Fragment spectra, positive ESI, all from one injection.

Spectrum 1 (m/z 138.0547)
	[55.9347,36]
	[82.0732,5]
	[88.9684,9]
	[96.0888,6]
	[110.0599,5] C6H8NO+ (loss of CO)
	[114.9709,4]
	[120.0443,100] C7H6NO+ (loss of H2O)
	[121.0284,7] C7H5O2+ (loss of NH3)
	[128.9507,42]
	[138.0558,26] precursor
-> Ion formula C7H8NO2+; adduct and structure open. (p = 1.00). tR 10.6 min.

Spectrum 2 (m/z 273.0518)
	[167.0703,9] C9H11O3+ (loss of C3H3ClO2)
	[193.0858,15] C11H13O3+ (loss of CHClO2)
	[211.0524,17] C11H12ClO2+ (loss of CH2O3)
	[213.0311,14] C10H10ClO3+ (loss of C2H4O2)
	[219.0641,14] C12H11O4+ (loss of H3ClO)
	[227.0467,27] C11H12ClO3+ (loss of CH2O2)
	[229.0624,21] C11H14ClO3+ (loss of CO2)
	[231.0412,100] C10H12ClO4+ (loss of C2H2O)
	[237.0756,10] C12H13O5+ (loss of HCl)
	[255.0409,42] C12H12ClO4+ (loss of H2O)
-> Ion formula C12H14ClO5+; adduct and structure open. (p = 0.94). tR 12.5 min.

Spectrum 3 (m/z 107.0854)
	[53.0388,5] C4H5+ (loss of C4H6)
	[65.0387,10] C5H5+ (loss of C3H6)
	[67.0543,6] C5H7+ (loss of C3H4)
	[79.0541,38] C6H7+ (loss of C2H4)
	[91.0541,72] C7H7+ (loss of CH4)
	[93.8934,4]
	[95.0493,4]
	[97.0074,5]
	[105.0698,30]
	[107.0855,100] precursor
-> Ion formula C8H11+; adduct and structure open. (p = 1.00). tR 10.9 min.

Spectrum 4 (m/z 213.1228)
	[69.0698,3] C5H9+ (loss of C5H8N2O3)
	[84.0807,5] C5H10N+ (loss of C5H7NO3)
	[88.0755,10] C4H10NO+ (loss of C6H7NO2)
	[92.0813,3]
	[99.0551,37] C4H7N2O+ (loss of C6H10O2)
	[131.9055,3]
	[134.8581,3]
	[167.1176,64] C9H15N2O+ (loss of CH2O2)
	[195.1128,17] C10H15N2O2+ (loss of H2O)
	[213.1234,100] precursor
-> Ion C10H17N2O3+, likely [M+H]+ of C10H16N2O3; structure open. (p = 0.94). tR 10.3 min.

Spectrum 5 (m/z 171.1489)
	[55.0545,3] C4H7+ (loss of C5H12N2O)
	[72.0444,26] C3H6NO+ (loss of C6H13N)
	[83.0854,7] C6H11+ (loss of C3H8N2O)
	[89.0708,51] C3H9N2O+ (loss of C6H10)
	[116.0493,3]
	[130.0076,2]
	[143.0605,3]
	[147.9633,2]
	[148.0182,3]
	[171.1489,100] precursor
-> Ion C9H19N2O+, likely [M+H]+ of C9H18N2O; structure open. (p = 0.93). tR 10.5 min.
Candidates for C9H18N2O [M+H]+, with the chance of each: 0.38 3-Cyclohexyl-1,1-dimethylurea, CN(C)C(=O)NC1CCCCC1 | 0.62 none of these

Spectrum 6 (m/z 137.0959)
	[57.0701,10] C4H9+ (loss of C5H4O)
	[67.0543,26] C5H7+ (loss of C4H6O)
	[69.0335,13] C4H5O+ (loss of C5H8)
	[81.0698,79] C6H9+ (loss of C3H4O)
	[91.0542,10] C7H7+ (loss of C2H6O)
	[93.0697,22] C7H9+ (loss of C2H4O)
	[95.0854,100] C7H11+ (loss of C2H2O)
	[109.0646,11] C7H9O+ (loss of C2H4)
	[109.1010,19] C8H13+ (loss of CO)
	[137.0959,80] precursor
-> Ion formula C9H13O+; adduct and structure open. (p = 1.00). tR 12.8 min.
Candidates for C9H12O [M+H]+, with the chance of each: 0.05 4-Ethyl-2-methylphenol, CCc1ccc(O)c(C)c1 | 0.04 2-Ethyl-6-methylphenol, CCc1cccc(C)c1O | 0.04 Cc1ccc(C(C)O)cc1 | 0.03 2-Ethyl-4-methylphenol, CCc1cc(C)ccc1O | 0.84 none of these

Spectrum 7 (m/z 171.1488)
	[55.0544,2] C4H7+ (loss of C5H12N2O)
	[69.0698,1]
	[72.0443,27] C3H6NO+ (loss of C6H13N)
	[83.0854,7] C6H11+ (loss of C3H8N2O)
	[89.0708,49] C3H9N2O+ (loss of C6H10)
	[129.0690,1]
	[146.9625,1]
	[147.9631,1]
	[148.0179,2]
	[171.1489,100] precursor
-> Ion C9H19N2O+, likely [M+H]+ of C9H18N2O; structure open. (p = 0.93). tR 12.8 min.
Candidates for C9H18N2O [M+H]+, with the chance of each: 0.38 3-Cyclohexyl-1,1-dimethylurea, CN(C)C(=O)NC1CCCCC1 | 0.62 none of these

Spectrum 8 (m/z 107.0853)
	[53.0389,4] C4H5+ (loss of C4H6)
	[65.0386,8] C5H5+ (loss of C3H6)
	[67.0541,5] C5H7+ (loss of C3H4)
	[79.0541,65] C6H7+ (loss of C2H4)
	[91.0541,71] C7H7+ (loss of CH4)
	[95.0490,9]
	[97.0074,8]
	[105.0698,42]
	[107.0854,100] precursor
-> Ion formula C8H11+; adduct and structure open. (p = 1.00). tR 10.7 min.

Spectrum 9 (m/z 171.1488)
	[55.0545,2]
	[72.0443,26] C3H6NO+ (loss of C6H13N)
	[83.0853,7] C6H11+ (loss of C3H8N2O)
	[89.0708,52] C3H9N2O+ (loss of C6H10)
	[97.0077,2]
	[120.0227,1]
	[128.9504,2]
	[129.9522,2]
	[148.0184,3]
	[171.1489,100] precursor
-> Ion C9H19N2O+, likely [M+H]+ of C9H18N2O; structure open. (p = 0.93). tR 10.8 min.
Candidates for C9H18N2O [M+H]+, with the chance of each: 0.38 3-Cyclohexyl-1,1-dimethylurea, CN(C)C(=O)NC1CCCCC1 | 0.62 none of these

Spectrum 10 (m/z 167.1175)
	[69.0699,80] C5H9+ (loss of C4H6N2O)
	[84.9596,54]
	[86.0963,86] C5H12N+ (loss of C4H3NO)
	[99.0553,44] C4H7N2O+ (loss of C5H8)
	[102.9704,10]
	[107.0856,9] C8H11+ (loss of CH4N2O)
	[111.0551,40] C5H7N2O+ (loss of C4H8)
	[121.0842,14]
	[121.1010,11]
	[167.1180,100] precursor
-> Ion formula C9H15N2O+; adduct and structure open. (p = 0.99). tR 10.3 min.

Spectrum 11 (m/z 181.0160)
	[116.9718,5]
	[119.0365,2]
	[137.0471,12]
	[139.9881,2]
	[145.0395,39] C8H5N2O+ (loss of HCl)
	[146.0473,99] C8H6N2O+•
	[153.0213,3]
	[161.0341,3]
	[163.0500,3]
	[181.0161,100] precursor
-> Best ion formula, uncertain: C8H6ClN2O+. (p = 0.80). tR 12.5 min.

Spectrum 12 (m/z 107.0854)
	[55.0180,2]
	[65.0386,9] C5H5+ (loss of C3H6)
	[67.0541,4] C5H7+ (loss of C3H4)
	[79.0541,100] C6H7+ (loss of C2H4)
	[91.0541,68] C7H7+ (loss of CH4)
	[95.0489,5]
	[97.0079,4]
	[105.0698,25]
	[107.0854,98] precursor
-> Ion formula C8H11+; adduct and structure open. Possibly formed in the source. (p = 1.00). tR 11.1 min.

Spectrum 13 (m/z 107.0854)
	[53.0388,6] C4H5+ (loss of C4H6)
	[65.0386,10] C5H5+ (loss of C3H6)
	[79.0541,47] C6H7+ (loss of C2H4)
	[91.0541,73] C7H7+ (loss of CH4)
	[95.0490,8]
	[105.0697,29]
	[107.0854,100] precursor
-> Ion formula C8H11+; adduct and structure open. (p = 1.00). tR 12.7 min.

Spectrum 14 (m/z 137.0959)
	[67.0542,26] C5H7+ (loss of C4H6O)
	[69.0335,14] C4H5O+ (loss of C5H8)
	[81.0698,61] C6H9+ (loss of C3H4O)
	[91.0540,10] C7H7+ (loss of C2H6O)
	[93.0698,28] C7H9+ (loss of C2H4O)
	[95.0854,85] C7H11+ (loss of C2H2O)
	[109.0645,10] C7H9O+ (loss of C2H4)
	[109.1011,25] C8H13+ (loss of CO)
	[119.0856,15] C9H11+ (loss of H2O)
	[137.0960,100] precursor
-> Ion formula C9H13O+; adduct and structure open. (p = 1.00). tR 11.0 min.

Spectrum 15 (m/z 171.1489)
	[55.0546,2] C4H7+ (loss of C5H12N2O)
	[72.0444,26] C3H6NO+ (loss of C6H13N)
	[83.0856,8] C6H11+ (loss of C3H8N2O)
	[89.0708,48] C3H9N2O+ (loss of C6H10)
	[147.9618,2]
	[148.0189,2]
	[161.0363,1]
	[171.1490,100] precursor
-> Ion C9H19N2O+, likely [M+H]+ of C9H18N2O; structure open. (p = 0.90). tR 12.2 min.
Candidates for C9H18N2O [M+H]+, with the chance of each: 0.28 3-Cyclohexyl-1,1-dimethylurea, CN(C)C(=O)NC1CCCCC1 | 0.72 none of these

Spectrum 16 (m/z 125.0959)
	[55.0182,13] C3H3O+ (loss of C5H10)
	[55.0545,63] C4H7+ (loss of C4H6O)
	[69.0699,15] C5H9+ (loss of C3H4O)
	[79.0541,18] C6H7+ (loss of C2H6O)
	[81.0698,33] C6H9+ (loss of C2H4O)
	[97.1011,35] C7H13+ (loss of CO)
	[102.0219,25]
	[107.0854,16] C8H11+ (loss of H2O)
	[120.0324,14]
	[125.0960,100] precursor
-> Ion formula C8H13O+; adduct and structure open. (p = 1.00). tR 11.1 min.

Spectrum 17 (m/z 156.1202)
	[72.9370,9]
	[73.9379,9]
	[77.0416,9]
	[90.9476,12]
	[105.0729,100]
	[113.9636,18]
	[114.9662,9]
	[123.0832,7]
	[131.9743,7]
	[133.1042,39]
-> Unknown. tR 11.3 min.

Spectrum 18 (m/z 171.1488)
	[55.0545,3] C4H7+ (loss of C5H12N2O)
	[72.0443,25] C3H6NO+ (loss of C6H13N)
	[83.0853,6] C6H11+ (loss of C3H8N2O)
	[89.0708,51] C3H9N2O+ (loss of C6H10)
	[97.0075,1]
	[128.9504,1]
	[146.9611,2]
	[147.9621,2]
	[148.0182,3]
	[171.1489,100] precursor
-> Ion C9H19N2O+, likely [M+H]+ of C9H18N2O; structure open. (p = 0.93). tR 10.7 min.
Candidates for C9H18N2O [M+H]+, with the chance of each: 0.38 3-Cyclohexyl-1,1-dimethylurea, CN(C)C(=O)NC1CCCCC1 | 0.62 none of these

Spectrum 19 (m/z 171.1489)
	[55.0544,3] C4H7+ (loss of C5H12N2O)
	[72.0444,29] C3H6NO+ (loss of C6H13N)
	[83.0854,7] C6H11+ (loss of C3H8N2O)
	[89.0708,53] C3H9N2O+ (loss of C6H10)
	[148.0181,1]
	[171.1490,100] precursor
-> Ion C9H19N2O+, likely [M+H]+ of C9H18N2O; structure open. (p = 0.91). tR 11.9 min.
Candidates for C9H18N2O [M+H]+, with the chance of each: 0.28 3-Cyclohexyl-1,1-dimethylurea, CN(C)C(=O)NC1CCCCC1 | 0.72 none of these

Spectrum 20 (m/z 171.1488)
	[55.0543,3] C4H7+ (loss of C5H12N2O)
	[72.0443,27] C3H6NO+ (loss of C6H13N)
	[83.0853,7] C6H11+ (loss of C3H8N2O)
	[89.0707,50] C3H9N2O+ (loss of C6H10)
	[92.0575,2]
	[116.0491,4]
	[128.0493,35]
	[146.0598,41]
	[148.0185,2]
	[171.1489,100] precursor
-> Ion C9H19N2O+, likely [M+H]+ of C9H18N2O; structure open. (p = 0.97). tR 11.4 min.
Candidates for C9H18N2O [M+H]+, with the chance of each: 0.16 3-Cyclohexyl-1,1-dimethylurea, CN(C)C(=O)NC1CCCCC1 | 0.84 none of these

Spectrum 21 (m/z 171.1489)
	[55.0545,2]
	[72.0443,27] C3H6NO+ (loss of C6H13N)
	[83.0853,7] C6H11+ (loss of C3H8N2O)
	[89.0708,50] C3H9N2O+ (loss of C6H10)
	[92.0812,2]
	[128.0490,5]
	[130.0080,1]
	[146.0596,4]
	[148.0180,2]
	[171.1489,100] precursor
-> Ion C9H19N2O+, likely [M+H]+ of C9H18N2O; structure open. (p = 0.92). tR 11.7 min.
Candidates for C9H18N2O [M+H]+, with the chance of each: 0.37 3-Cyclohexyl-1,1-dimethylurea, CN(C)C(=O)NC1CCCCC1 | 0.63 none of these

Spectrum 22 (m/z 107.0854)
	[55.9448,3]
	[65.0386,9] C5H5+ (loss of C3H6)
	[67.0544,3] C5H7+ (loss of C3H4)
	[79.0541,64] C6H7+ (loss of C2H4)
	[91.0541,74] C7H7+ (loss of CH4)
	[95.0491,6]
	[105.0698,35]
	[107.0854,100] precursor
-> Ion formula C8H11+; adduct and structure open. (p = 1.00). tR 12.1 min.

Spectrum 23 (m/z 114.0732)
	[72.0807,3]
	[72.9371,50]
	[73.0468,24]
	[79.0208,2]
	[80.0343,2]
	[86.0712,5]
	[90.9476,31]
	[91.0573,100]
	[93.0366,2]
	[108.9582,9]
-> No confident match or formula. tR 10.3 min.

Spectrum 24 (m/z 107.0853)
	[53.0388,2]
	[65.0387,6] C5H5+ (loss of C3H6)
	[67.0542,5] C5H7+ (loss of C3H4)
	[79.0541,100] C6H7+ (loss of C2H4)
	[91.0541,60] C7H7+ (loss of CH4)
	[92.0620,2]
	[95.0489,3]
	[97.0074,3]
	[105.0697,27]
	[107.0853,82] precursor
-> Ion formula C8H11+; adduct and structure open. (p = 1.00). tR 10.3 min.

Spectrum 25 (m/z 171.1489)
	[55.0545,2] C4H7+ (loss of C5H12N2O)
	[69.0698,1]
	[72.0444,26] C3H6NO+ (loss of C6H13N)
	[83.0854,7] C6H11+ (loss of C3H8N2O)
	[89.0708,52] C3H9N2O+ (loss of C6H10)
	[93.0697,1]
	[107.0855,1]
	[147.9633,1]
	[148.0185,2]
	[171.1490,100] precursor
-> Ion C9H19N2O+, likely [M+H]+ of C9H18N2O; structure open. (p = 0.93). tR 12.3 min.
Candidates for C9H18N2O [M+H]+, with the chance of each: 0.38 3-Cyclohexyl-1,1-dimethylurea, CN(C)C(=O)NC1CCCCC1 | 0.62 none of these

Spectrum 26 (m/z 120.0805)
	[63.9949,12]
	[78.9305,3]
	[91.0540,2] C7H7+ (loss of CH3N)
	[92.0493,2] C6H6N+ (loss of C2H4)
	[92.0575,4]
	[93.0698,9] C7H9+ (loss of HCN)
	[96.9950,3]
	[97.0071,4]
	[103.0540,19] C8H7+ (loss of NH3)
	[120.0806,100] precursor
-> Ion formula C8H10N+; adduct and structure open. (p = 1.00). tR 11.7 min.

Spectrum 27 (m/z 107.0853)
	[52.0724,3]
	[53.0389,6] C4H5+ (loss of C4H6)
	[65.0386,6] C5H5+ (loss of C3H6)
	[79.0540,44] C6H7+ (loss of C2H4)
	[91.0541,81] C7H7+ (loss of CH4)
	[95.0489,8]
	[105.0697,43]
	[107.0853,100] precursor
-> Ion formula C8H11+; adduct and structure open. (p = 1.00). tR 11.5 min.

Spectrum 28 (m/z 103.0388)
	[56.9650,31]
	[57.0338,42] C3H5O+ (loss of CH2O2)
	[59.0495,15] C3H7O+ (loss of CO2)
	[61.0400,9]
	[65.0388,10]
	[67.0542,15]
	[74.9996,39]
	[84.9596,9]
	[85.0282,75] C4H5O2+ (loss of H2O)
	[103.0389,100] precursor
-> Ion C4H7O3+, likely [M+H]+ of C4H6O3; structure open. (p = 0.94). tR 11.6 min.
Candidates for C4H6O3 [M+H]+, with the chance of each: 0.18 Acetoacetic acid, CC(=O)CC(=O)O | 0.08 Succinic acid semialdehyde, O=CCCC(=O)O | 0.74 none of these

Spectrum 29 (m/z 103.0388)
	[56.9650,20]
	[57.0337,36] C3H5O+ (loss of CH2O2)
	[61.0286,10] C2H5O2+ (loss of C2H2O)
	[63.8841,6]
	[72.9369,6]
	[84.9596,26]
	[85.0284,86] C4H5O2+ (loss of H2O)
	[88.0712,10]
	[95.0492,12]
	[103.0389,100] precursor
-> Ion C4H7O3+, likely [M+H]+ of C4H6O3; structure open. (p = 0.96). tR 10.4 min.
Candidates for C4H6O3 [M+H]+, with the chance of each: 0.09 Acetoacetic acid, CC(=O)CC(=O)O | 0.06 O=C1CC(O)CO1 | 0.05 3,4-dihydroxybut-3-en-2-one, CC(=O)C(O)=CO | 0.80 none of these

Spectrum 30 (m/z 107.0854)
	[53.0389,6] C4H5+ (loss of C4H6)
	[65.0385,7] C5H5+ (loss of C3H6)
	[79.0542,53] C6H7+ (loss of C2H4)
	[91.0541,59] C7H7+ (loss of CH4)
	[95.0491,8]
	[97.0076,9]
	[105.0699,32]
	[107.0854,100] precursor
-> Ion formula C8H11+; adduct and structure open. (p = 1.00). tR 11.0 min.

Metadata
Organism or sample type: Homo sapiens
Sample: method: LC-MS/MS positive, data-dependent MS2 setting IE2; material: serum (reference material SRM 909c)
Project: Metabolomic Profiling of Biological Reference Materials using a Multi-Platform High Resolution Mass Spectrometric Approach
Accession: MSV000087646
